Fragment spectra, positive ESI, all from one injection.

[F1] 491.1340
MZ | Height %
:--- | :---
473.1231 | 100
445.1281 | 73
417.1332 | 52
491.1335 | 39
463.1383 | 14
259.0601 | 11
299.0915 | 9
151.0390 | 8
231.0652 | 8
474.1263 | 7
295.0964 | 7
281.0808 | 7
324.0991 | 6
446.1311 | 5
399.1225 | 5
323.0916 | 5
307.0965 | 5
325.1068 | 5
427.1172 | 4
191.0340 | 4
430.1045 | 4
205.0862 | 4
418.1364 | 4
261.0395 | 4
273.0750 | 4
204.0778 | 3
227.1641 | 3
C27H23O9+; most likely C27H22O9 as [M+H]+. No structure assigned. Confidence 0.95. Observed at 2266 s.
Assigned peaks: 151.0390: C8H7O3+; 191.0340: C10H7O4+; 231.0652: C13H11O4+; 259.0601: C14H11O5+; 281.0808: C17H13O4+; 295.0964: C18H15O4+; 299.0915: C17H15O5+; 307.0965: C19H15O4+; 323.0916: C19H15O5+; 417.1332: C25H21O6+ (loss of C2H2O3); 445.1281: C26H21O7+ (loss of CH2O2); 473.1231: C27H21O8+ (loss of H2O); 491.1335: precursor

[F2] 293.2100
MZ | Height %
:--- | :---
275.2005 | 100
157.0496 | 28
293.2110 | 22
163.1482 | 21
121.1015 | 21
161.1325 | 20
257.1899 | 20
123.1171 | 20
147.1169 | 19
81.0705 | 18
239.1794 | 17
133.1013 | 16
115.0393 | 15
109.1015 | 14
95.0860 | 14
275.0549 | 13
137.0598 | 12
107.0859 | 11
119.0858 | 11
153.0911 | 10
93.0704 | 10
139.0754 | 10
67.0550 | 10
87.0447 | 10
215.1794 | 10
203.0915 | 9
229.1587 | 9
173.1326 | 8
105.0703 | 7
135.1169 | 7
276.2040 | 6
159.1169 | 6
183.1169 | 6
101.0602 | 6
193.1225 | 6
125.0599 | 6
Level 4: C18H29O3+. Observed at 2268 s.
Assigned peaks: 67.0550: C5H7+; 81.0705: C6H9+; 87.0447: C4H7O2+; 93.0704: C7H9+; 95.0860: C7H11+; 101.0602: C5H9O2+; 105.0703: C8H9+; 107.0859: C8H11+; 109.1015: C8H13+; 115.0393: C5H7O3+; 119.0858: C9H11+; 121.1015: C9H13+; 123.1171: C9H15+; 125.0599: C7H9O2+; 133.1013: C10H13+; 135.1169: C10H15+; 137.0598: C8H9O2+; 139.0754: C8H11O2+; 147.1169: C11H15+; 153.0911: C9H13O2+; 159.1169: C12H15+; 161.1325: C12H17+; 163.1482: C12H19+; 173.1326: C13H17+; 193.1225: C12H17O2+; 215.1794: C16H23+ (loss of C2H6O3); 229.1587: C16H21O+ (loss of C2H8O2); 239.1794: C18H23+ (loss of 3 H2O); 257.1899: C18H25O+ (loss of 2 H2O); 275.2005: C18H27O2+ (loss of H2O); 293.2110: precursor

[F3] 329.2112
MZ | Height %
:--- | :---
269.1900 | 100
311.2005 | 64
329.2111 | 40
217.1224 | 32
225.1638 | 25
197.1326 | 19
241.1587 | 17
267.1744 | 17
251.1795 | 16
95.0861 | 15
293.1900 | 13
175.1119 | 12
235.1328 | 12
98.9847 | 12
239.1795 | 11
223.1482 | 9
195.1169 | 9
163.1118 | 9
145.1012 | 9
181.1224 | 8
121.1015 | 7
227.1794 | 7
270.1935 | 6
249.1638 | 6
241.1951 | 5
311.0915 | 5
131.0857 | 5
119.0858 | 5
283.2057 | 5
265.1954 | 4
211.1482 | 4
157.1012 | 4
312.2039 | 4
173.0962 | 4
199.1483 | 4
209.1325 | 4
The ion is C21H29O3+. Confidence 1.00. Observed at 2270 s.
Assigned peaks: 95.0861: C7H11+; 119.0858: C9H11+; 121.1015: C9H13+; 131.0857: C10H11+; 145.1012: C11H13+; 157.1012: C12H13+; 163.1118: C11H15O+; 173.0962: C12H13O+; 175.1119: C12H15O+; 181.1224: C11H17O2+; 195.1169: C15H15+; 197.1326: C15H17+; 211.1482: C16H19+; 217.1224: C14H17O2+; 223.1482: C17H19+; 225.1638: C17H21+; 227.1794: C17H23+; 235.1328: C14H19O3+ (loss of C7H10); 239.1795: C18H23+ (loss of C3H6O3); 241.1587: C17H21O+ (loss of C4H8O2); 241.1951: C18H25+ (loss of C3H4O3); 249.1638: C19H21+ (loss of C2H8O3); 251.1795: C19H23+ (loss of C2H6O3); 265.1954: C20H25+ (loss of CH2O2 + H2O); 267.1744: C19H23O+ (loss of C2H6O2); 269.1900: C19H25O+ (loss of C2H4O2); 283.2057: C20H27O+ (loss of CH2O2); 293.1900: C21H25O+ (loss of 2 H2O); 311.2005: C21H27O2+ (loss of H2O); 329.2111: precursor

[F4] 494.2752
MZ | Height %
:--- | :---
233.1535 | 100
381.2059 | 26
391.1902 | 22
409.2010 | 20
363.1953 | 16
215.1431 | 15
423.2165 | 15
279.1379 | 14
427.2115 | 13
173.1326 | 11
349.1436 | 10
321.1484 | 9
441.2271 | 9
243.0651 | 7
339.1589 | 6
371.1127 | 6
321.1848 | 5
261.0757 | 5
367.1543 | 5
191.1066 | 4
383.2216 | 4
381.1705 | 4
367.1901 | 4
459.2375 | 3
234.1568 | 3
C26H40NO8+; most likely C26H36O8 as [M+NH4]+. No structure assigned. Confidence 0.99. Observed at 2272 s.
Assigned peaks: 173.1326: C13H17+; 191.1066: C12H15O2+; 215.1431: C15H19O+; 233.1535: C15H21O2+; 243.0651: C14H11O4+; 261.0757: C14H13O5+; 381.2059: C24H29O4+; 409.2010: C25H29O5+ (loss of CH11NO3); 423.2165: C26H31O5+ (loss of H9NO3); 427.2115: C25H31O6+ (loss of CH9NO2); 441.2271: C26H33O6+ (loss of 2 H2O + NH3)

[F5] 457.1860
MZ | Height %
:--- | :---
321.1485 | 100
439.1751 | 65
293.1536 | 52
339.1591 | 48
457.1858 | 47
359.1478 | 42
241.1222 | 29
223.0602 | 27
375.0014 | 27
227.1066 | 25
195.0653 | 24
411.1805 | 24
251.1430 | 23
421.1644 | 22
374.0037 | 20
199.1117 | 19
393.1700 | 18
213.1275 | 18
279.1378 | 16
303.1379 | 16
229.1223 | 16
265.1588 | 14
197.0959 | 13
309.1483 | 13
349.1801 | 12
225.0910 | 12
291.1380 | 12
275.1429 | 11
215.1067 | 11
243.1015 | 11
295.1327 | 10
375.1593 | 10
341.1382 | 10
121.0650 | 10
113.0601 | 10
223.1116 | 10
The ion is C25H29O8+. Confidence 1.00. Observed at 2276 s.
Assigned peaks: 113.0601: C6H9O2+; 121.0650: C8H9O+; 195.0653: C10H11O4+; 197.0959: C14H13O+; 199.1117: C14H15O+; 213.1275: C15H17O+; 215.1067: C14H15O2+; 223.0602: C11H11O5+; 223.1116: C16H15O+; 225.0910: C15H13O2+; 227.1066: C15H15O2+; 229.1223: C15H17O2+; 241.1222: C16H17O2+; 243.1015: C15H15O3+; 251.1430: C18H19O+; 265.1588: C19H21O+; 291.1380: C20H19O2+; 293.1536: C20H21O2+; 303.1379: C21H19O2+; 321.1485: C21H21O3+; 339.1591: C21H23O4+; 349.1801: C23H25O3+; 375.1593: C24H23O4+ (loss of CH6O4); 393.1700: C24H25O5+ (loss of CH2O2 + H2O); 411.1805: C24H27O6+ (loss of CH2O2); 439.1751: C25H27O7+ (loss of H2O); 457.1858: precursor
Ranked candidates for C25H28O8 [M+H]+: Brasilianoid I, C=C1C2(C)OC(=O)C3(O)C(C)OC(=O)C13C1(C)CCC3(C=CC(=O)OC3(C)C)C(C)=C1C2=O (11%); Dehydroaustinol, C=C1C2(C=CC(=O)OC2(C)C)CCC2(C)C13OC14C(=O)OC(C)(C(=C)C12C(=O)OC4C)C3O (8%); none of these (81%)

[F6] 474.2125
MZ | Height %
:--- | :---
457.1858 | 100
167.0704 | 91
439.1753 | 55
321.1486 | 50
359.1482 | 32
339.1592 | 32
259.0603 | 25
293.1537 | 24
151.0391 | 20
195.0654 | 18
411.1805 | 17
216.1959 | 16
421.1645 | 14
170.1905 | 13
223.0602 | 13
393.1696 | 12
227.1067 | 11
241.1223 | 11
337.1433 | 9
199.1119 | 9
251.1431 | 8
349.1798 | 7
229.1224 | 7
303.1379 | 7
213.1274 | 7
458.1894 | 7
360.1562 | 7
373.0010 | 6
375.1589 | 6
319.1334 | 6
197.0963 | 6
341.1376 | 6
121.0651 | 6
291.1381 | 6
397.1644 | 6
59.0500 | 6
C25H32NO8+; most likely C25H28O8 as [M+NH4]+. No structure assigned. Confidence 0.98. Observed at 2277 s.
Assigned peaks: 59.0500: C3H7O+; 121.0651: C8H9O+; 151.0391: C8H7O3+; 167.0704: C9H11O3+; 170.1905: C11H24N+; 195.0654: C10H11O4+; 197.0963: C14H13O+; 199.1119: C14H15O+; 213.1274: C15H17O+; 223.0602: C11H11O5+; 227.1067: C15H15O2+; 229.1224: C15H17O2+; 241.1223: C16H17O2+; 251.1431: C18H19O+; 259.0603: C14H11O5+; 291.1381: C20H19O2+; 293.1537: C20H21O2+; 321.1486: C21H21O3+; 339.1592: C21H23O4+; 349.1798: C23H25O3+; 393.1696: C24H25O5+ (loss of CH7NO3); 411.1805: C24H27O6+ (loss of CH5NO2); 421.1645: C25H25O6+ (loss of 2 H2O + NH3); 439.1753: C25H27O7+ (loss of H2O + NH3); 457.1858: C25H29O8+ (loss of NH3)
Ranked candidates for C25H28O8 [M+NH4]+: Dehydroaustinol, C=C1C2(C=CC(=O)OC2(C)C)CCC2(C)C13OC14C(=O)OC(C)(C(=C)C12C(=O)OC4C)C3O (18%); Brasilianoid I, C=C1C2(C)OC(=O)C3(O)C(C)OC(=O)C13C1(C)CCC3(C=CC(=O)OC3(C)C)C(C)=C1C2=O (6%); C=C1C2(C)CC3C4(C)OC(C5OC56C4=CC(=O)OC6(C)C)C3(C)C13C(=O)OC(C)C3(O)C2=O (3%); none of these (73%)

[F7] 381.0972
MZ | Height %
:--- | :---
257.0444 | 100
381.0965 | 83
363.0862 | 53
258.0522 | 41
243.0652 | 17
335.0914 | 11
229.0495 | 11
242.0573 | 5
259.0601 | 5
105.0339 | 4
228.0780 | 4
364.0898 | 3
The ion is C21H17O7+. Confidence 1.00. Observed at 2280 s.
Assigned peaks: 105.0339: C7H5O+; 229.0495: C13H9O4+; 243.0652: C14H11O4+; 257.0444: C14H9O5+; 258.0522: C14H10O5+•; 259.0601: C14H11O5+; 335.0914: C20H15O5+ (loss of CH2O2); 363.0862: C21H15O6+ (loss of H2O); 381.0965: precursor

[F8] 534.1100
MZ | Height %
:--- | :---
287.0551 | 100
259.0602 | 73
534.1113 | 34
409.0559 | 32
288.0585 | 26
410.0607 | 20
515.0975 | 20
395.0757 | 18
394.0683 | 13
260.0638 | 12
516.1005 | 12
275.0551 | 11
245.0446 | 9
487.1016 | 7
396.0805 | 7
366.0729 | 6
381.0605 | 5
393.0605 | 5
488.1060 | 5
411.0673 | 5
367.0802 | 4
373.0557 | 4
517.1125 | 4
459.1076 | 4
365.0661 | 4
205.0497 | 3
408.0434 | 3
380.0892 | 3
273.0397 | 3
Not annotated. Observed at 2286 s.

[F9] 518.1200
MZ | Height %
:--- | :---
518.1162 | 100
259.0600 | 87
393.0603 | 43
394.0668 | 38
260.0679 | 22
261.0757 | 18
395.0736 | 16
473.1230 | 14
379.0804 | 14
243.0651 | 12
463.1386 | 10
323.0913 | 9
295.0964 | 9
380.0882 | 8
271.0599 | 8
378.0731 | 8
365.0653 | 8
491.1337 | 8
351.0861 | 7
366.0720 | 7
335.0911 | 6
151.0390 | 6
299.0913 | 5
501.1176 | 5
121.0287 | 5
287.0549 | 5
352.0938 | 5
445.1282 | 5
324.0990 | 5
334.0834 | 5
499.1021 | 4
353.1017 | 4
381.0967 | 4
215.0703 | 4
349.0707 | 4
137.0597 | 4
Unassigned. Observed at 2298 s.

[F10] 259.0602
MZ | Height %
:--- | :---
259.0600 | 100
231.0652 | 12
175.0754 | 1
The ion is C14H11O5+. May be an in-source fragment. Confidence 0.99. Observed at 2302 s.
Assigned peaks: 175.0754: C11H11O2+ (loss of C3O3); 231.0652: C13H11O4+ (loss of CO); 259.0600: precursor

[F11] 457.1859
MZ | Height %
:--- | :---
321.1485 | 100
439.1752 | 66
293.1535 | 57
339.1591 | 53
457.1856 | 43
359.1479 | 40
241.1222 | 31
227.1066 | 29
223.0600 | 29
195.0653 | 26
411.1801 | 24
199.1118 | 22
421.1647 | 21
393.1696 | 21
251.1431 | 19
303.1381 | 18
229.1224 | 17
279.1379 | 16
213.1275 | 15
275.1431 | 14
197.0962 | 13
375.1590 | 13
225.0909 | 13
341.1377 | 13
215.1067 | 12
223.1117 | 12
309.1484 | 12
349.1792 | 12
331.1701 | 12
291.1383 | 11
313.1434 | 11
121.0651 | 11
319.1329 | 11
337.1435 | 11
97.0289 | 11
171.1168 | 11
The ion is C25H29O8+. Confidence 1.00. Observed at 2307 s.
Assigned peaks: 97.0289: C5H5O2+; 121.0651: C8H9O+; 171.1168: C13H15+; 195.0653: C10H11O4+; 197.0962: C14H13O+; 199.1118: C14H15O+; 213.1275: C15H17O+; 215.1067: C14H15O2+; 223.0600: C11H11O5+; 223.1117: C16H15O+; 225.0909: C15H13O2+; 227.1066: C15H15O2+; 229.1224: C15H17O2+; 241.1222: C16H17O2+; 251.1431: C18H19O+; 275.1431: C20H19O+; 279.1379: C19H19O2+; 291.1383: C20H19O2+; 303.1381: C21H19O2+; 313.1434: C19H21O4+; 319.1329: C21H19O3+; 321.1485: C21H21O3+; 331.1701: C23H23O2+; 337.1435: C21H21O4+; 339.1591: C21H23O4+; 375.1590: C24H23O4+ (loss of CH6O4); 393.1696: C24H25O5+ (loss of CH2O2 + H2O); 411.1801: C24H27O6+ (loss of CH2O2); 421.1647: C25H25O6+ (loss of 2 H2O); 439.1752: C25H27O7+ (loss of H2O); 457.1856: precursor
Ranked candidates for C25H28O8 [M+H]+: Brasilianoid I, C=C1C2(C)OC(=O)C3(O)C(C)OC(=O)C13C1(C)CCC3(C=CC(=O)OC3(C)C)C(C)=C1C2=O (11%); Dehydroaustinol, C=C1C2(C=CC(=O)OC2(C)C)CCC2(C)C13OC14C(=O)OC(C)(C(=C)C12C(=O)OC4C)C3O (8%); none of these (81%)

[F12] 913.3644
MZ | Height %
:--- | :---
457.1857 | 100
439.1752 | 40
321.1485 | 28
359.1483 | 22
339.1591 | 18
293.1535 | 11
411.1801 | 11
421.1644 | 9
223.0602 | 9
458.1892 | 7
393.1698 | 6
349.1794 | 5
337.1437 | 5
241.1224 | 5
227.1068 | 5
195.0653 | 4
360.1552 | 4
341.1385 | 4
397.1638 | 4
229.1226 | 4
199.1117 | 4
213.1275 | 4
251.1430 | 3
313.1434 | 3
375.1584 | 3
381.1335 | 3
The ion is C50H57O16+. Confidence 0.93. Observed at 2308 s.
Assigned peaks: 195.0653: C10H11O4+; 223.0602: C11H11O5+; 227.1068: C15H15O2+; 241.1224: C16H17O2+; 293.1535: C20H21O2+; 321.1485: C21H21O3+; 337.1437: C21H21O4+; 339.1591: C21H23O4+; 393.1698: C24H25O5+; 411.1801: C24H27O6+; 439.1752: C25H27O7+; 457.1857: C25H29O8+

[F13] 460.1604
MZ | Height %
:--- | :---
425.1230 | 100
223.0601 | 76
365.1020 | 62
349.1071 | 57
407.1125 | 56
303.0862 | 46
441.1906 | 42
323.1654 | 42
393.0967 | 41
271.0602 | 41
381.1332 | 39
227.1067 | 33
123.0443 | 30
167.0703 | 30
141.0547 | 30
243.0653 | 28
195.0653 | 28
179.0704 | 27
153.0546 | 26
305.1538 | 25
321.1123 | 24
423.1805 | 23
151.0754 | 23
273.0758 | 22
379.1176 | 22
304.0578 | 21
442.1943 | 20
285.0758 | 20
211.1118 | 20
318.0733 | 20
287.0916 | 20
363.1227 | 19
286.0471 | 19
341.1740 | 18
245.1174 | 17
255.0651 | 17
C23H26NO9+; most likely C23H22O9 as [M+NH4]+. No structure assigned. Confidence 0.98. Observed at 2315 s.
Assigned peaks: 123.0443: C7H7O2+; 141.0547: C7H9O3+; 151.0754: C9H11O2+; 153.0546: C8H9O3+; 167.0703: C9H11O3+; 179.0704: C10H11O3+; 195.0653: C10H11O4+; 211.1118: C15H15O+; 223.0601: C11H11O5+; 227.1067: C15H15O2+; 243.0653: C14H11O4+; 245.1174: C15H17O3+; 255.0651: C15H11O4+; 271.0602: C15H11O5+; 273.0758: C15H13O5+; 285.0758: C16H13O5+; 287.0916: C16H15O5+; 303.0862: C16H15O6+; 304.0578: C15H12O7+•; 305.1538: C21H21O2+; 318.0733: C16H14O7+•; 321.1123: C20H17O4+; 323.1654: C21H23O3+; 349.1071: C21H17O5+; 363.1227: C22H19O5+ (loss of CH7NO4); 365.1020: C21H17O6+ (loss of C2H9NO3); 379.1176: C22H19O6+ (loss of CH7NO3); 381.1332: C22H21O6+ (loss of CH5NO3); 407.1125: C23H19O7+ (loss of 2 H2O + NH3); 425.1230: C23H21O8+ (loss of H2O + NH3)

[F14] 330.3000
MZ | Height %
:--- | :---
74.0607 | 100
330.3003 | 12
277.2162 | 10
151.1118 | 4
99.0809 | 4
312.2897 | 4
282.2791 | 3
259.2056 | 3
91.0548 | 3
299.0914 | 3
The ion is C19H40NO3+. Confidence 1.00. Observed at 2315 s.
Assigned peaks: 74.0607: C3H8NO+; 99.0809: C6H11O+; 151.1118: C10H15O+; 330.3003: precursor

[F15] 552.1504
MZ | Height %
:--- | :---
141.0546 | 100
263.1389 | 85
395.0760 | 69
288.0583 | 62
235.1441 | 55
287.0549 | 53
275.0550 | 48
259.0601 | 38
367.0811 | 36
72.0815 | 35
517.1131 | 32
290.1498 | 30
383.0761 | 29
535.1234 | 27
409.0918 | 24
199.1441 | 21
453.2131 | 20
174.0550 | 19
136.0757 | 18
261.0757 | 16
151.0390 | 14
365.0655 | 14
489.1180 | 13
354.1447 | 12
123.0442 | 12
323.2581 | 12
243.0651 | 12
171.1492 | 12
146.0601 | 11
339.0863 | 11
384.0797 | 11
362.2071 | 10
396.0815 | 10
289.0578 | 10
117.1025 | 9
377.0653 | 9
The ion is C28H26NO11+. Confidence 0.99. Observed at 2319 s.
Assigned peaks: 123.0442: C7H7O2+; 141.0546: C7H9O3+; 151.0390: C8H7O3+; 174.0550: C10H8NO2+; 243.0651: C14H11O4+; 259.0601: C14H11O5+; 261.0757: C14H13O5+; 275.0550: C14H11O6+; 287.0549: C15H11O6+; 339.0863: C19H15O6+; 365.0655: C20H13O7+; 367.0811: C20H15O7+; 383.0761: C20H15O8+; 395.0760: C21H15O8+; 409.0918: C22H17O8+; 489.1180: C27H21O9+ (loss of CH5NO2); 517.1131: C28H21O10+ (loss of H2O + NH3); 535.1234: C28H23O11+ (loss of NH3)

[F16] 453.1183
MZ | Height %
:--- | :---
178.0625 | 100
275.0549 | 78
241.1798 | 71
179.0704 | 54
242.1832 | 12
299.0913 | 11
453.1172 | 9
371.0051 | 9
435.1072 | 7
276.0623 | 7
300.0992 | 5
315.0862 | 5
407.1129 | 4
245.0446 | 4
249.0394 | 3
C24H21O9+; most likely C24H20O9 as [M+H]+. No structure assigned. Confidence 0.92. Observed at 2322 s.
Assigned peaks: 178.0625: C10H10O3+•; 179.0704: C10H11O3+; 299.0913: C17H15O5+; 315.0862: C17H15O6+; 407.1129: C23H19O7+ (loss of CH2O2); 453.1172: precursor

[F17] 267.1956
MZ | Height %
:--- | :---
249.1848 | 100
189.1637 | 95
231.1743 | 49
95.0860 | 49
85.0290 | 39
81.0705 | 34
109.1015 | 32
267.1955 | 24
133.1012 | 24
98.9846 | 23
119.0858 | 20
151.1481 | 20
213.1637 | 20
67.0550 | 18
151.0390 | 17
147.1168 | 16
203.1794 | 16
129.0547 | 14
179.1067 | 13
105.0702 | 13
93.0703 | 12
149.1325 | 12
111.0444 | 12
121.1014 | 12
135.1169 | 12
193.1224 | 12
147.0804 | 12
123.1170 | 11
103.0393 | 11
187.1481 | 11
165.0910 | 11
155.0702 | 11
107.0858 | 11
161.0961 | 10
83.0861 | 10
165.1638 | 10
The ion is C16H27O3+. Confidence 1.00. Observed at 2335 s.
Assigned peaks: 67.0550: C5H7+; 81.0705: C6H9+; 83.0861: C6H11+; 85.0290: C4H5O2+; 93.0703: C7H9+; 95.0860: C7H11+; 103.0393: C4H7O3+; 105.0702: C8H9+; 107.0858: C8H11+; 109.1015: C8H13+; 111.0444: C6H7O2+; 119.0858: C9H11+; 121.1014: C9H13+; 123.1170: C9H15+; 129.0547: C6H9O3+; 133.1012: C10H13+; 135.1169: C10H15+; 147.1168: C11H15+; 149.1325: C11H17+; 151.1481: C11H19+; 155.0702: C8H11O3+; 165.0910: C10H13O2+; 165.1638: C12H21+; 179.1067: C11H15O2+ (loss of C5H12O); 187.1481: C14H19+ (loss of C2H8O3); 189.1637: C14H21+ (loss of C2H6O3); 193.1224: C12H17O2+ (loss of C4H10O); 203.1794: C15H23+ (loss of CH2O2 + H2O); 213.1637: C16H21+ (loss of 3 H2O); 231.1743: C16H23O+ (loss of 2 H2O); 249.1848: C16H25O2+ (loss of H2O); 267.1955: precursor

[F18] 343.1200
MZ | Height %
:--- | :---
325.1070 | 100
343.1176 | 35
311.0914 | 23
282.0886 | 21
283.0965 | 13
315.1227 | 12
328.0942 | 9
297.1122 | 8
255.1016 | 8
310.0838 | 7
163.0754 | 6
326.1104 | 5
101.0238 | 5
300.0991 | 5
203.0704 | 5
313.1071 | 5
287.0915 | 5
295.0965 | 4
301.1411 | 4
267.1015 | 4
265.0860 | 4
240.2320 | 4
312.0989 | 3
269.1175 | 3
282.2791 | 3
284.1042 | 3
Unassigned. Observed at 2338 s.

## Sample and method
Sample origin: Aspergillus nidulans
Instrument: Q Exactive
Preparation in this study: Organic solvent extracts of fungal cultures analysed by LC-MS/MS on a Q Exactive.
Extract: organic solvent extract
Genotype: rpdA knockdown
Strain: FGSC A4
Dataset: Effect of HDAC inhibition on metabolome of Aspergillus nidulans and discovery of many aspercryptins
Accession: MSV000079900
